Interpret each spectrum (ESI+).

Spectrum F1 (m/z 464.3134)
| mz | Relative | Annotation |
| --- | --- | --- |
| 110.099 | 112 |  |
| 116.997 | 110 |  |
| 140.070 | 90 |  |
| 145.070 | 91 |  |
| 239.144 | 91 | C17H19O+ |
| 249.208 | 97 |  |
| 267.156 | 91 |  |
| 292.301 | 999 | C20H38N+ |
| 293.301 | 198 |  |
| 294.307 | 93 |  |
| 310.315 | 156 |  |
| 311.311 | 155 |  |
| 390.282 | 124 |  |
| 464.314 | 90 | C23H47NO6P+ precursor |
What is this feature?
Composition C23H47NO6P+; not identified further. Class: Glycerophospholipids. Confidence 0.98. tR 425 s.

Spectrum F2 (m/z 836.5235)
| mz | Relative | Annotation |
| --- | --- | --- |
| 93.072 | 86 |  |
| 133.103 | 104 |  |
| 135.122 | 91 |  |
| 149.096 | 68 | C10H13O+ |
| 157.106 | 79 |  |
| 201.162 | 112 |  |
| 354.283 | 63 |  |
| 385.276 | 64 | C25H37O3+ |
| 508.286 | 65 |  |
| 695.500 | 999 |  |
| 696.505 | 447 |  |
| 696.589 | 70 |  |
| 697.511 | 186 |  |
| 836.525 | 86 | C49H75NO8P+ precursor |
Annotation?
Level 3: PE 44:12 | C49H74NO8P | [M+H]+. tR 609 s.

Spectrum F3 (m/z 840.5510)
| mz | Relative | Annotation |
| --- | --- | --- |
| 102.996 | 165 |  |
| 119.086 | 149 | C9H11+ |
| 200.122 | 161 |  |
| 200.153 | 181 |  |
| 235.158 | 156 | C14H21NO2+• |
| 316.708 | 195 |  |
| 358.308 | 149 |  |
| 537.388 | 241 |  |
| 538.392 | 248 |  |
| 699.537 | 999 | C47H71O4+ |
| 699.637 | 152 |  |
| 700.545 | 326 | C43H75NO4P+ |
| 785.001 | 154 |  |
| 840.547 | 496 | C49H79NO8P+ precursor |
Annotation?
Fragments are those of a phosphatidylethanolamine. Mass fits PE 44:10, C49H78NO8P, as [M+H]+. Sum composition; the individual chains are not resolved. tR 789 s.

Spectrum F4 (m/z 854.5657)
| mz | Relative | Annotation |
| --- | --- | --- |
| 81.936 | 76 |  |
| 121.107 | 77 |  |
| 142.074 | 74 |  |
| 172.117 | 83 |  |
| 184.074 | 999 | C5H15NO4P+ |
| 185.078 | 135 |  |
| 296.875 | 111 |  |
| 308.895 | 79 |  |
| 454.226 | 77 |  |
| 467.807 | 74 |  |
| 550.738 | 80 |  |
| 671.497 | 155 |  |
| 672.503 | 77 |  |
| 854.570 | 166 | C50H81NO8P+ precursor |
Which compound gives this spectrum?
phosphatidylcholine; PC 42:10; C50H80NO8P; [M+H]+. tR 795 s.

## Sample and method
Species: Mus musculus
Acquired on: maXis
Method: extraction methanol-water (1:1); C18 positive ESI
Health: healthy
Genotype: germ free
Sex: female
Extract: methanol-water (1:1)
Dataset: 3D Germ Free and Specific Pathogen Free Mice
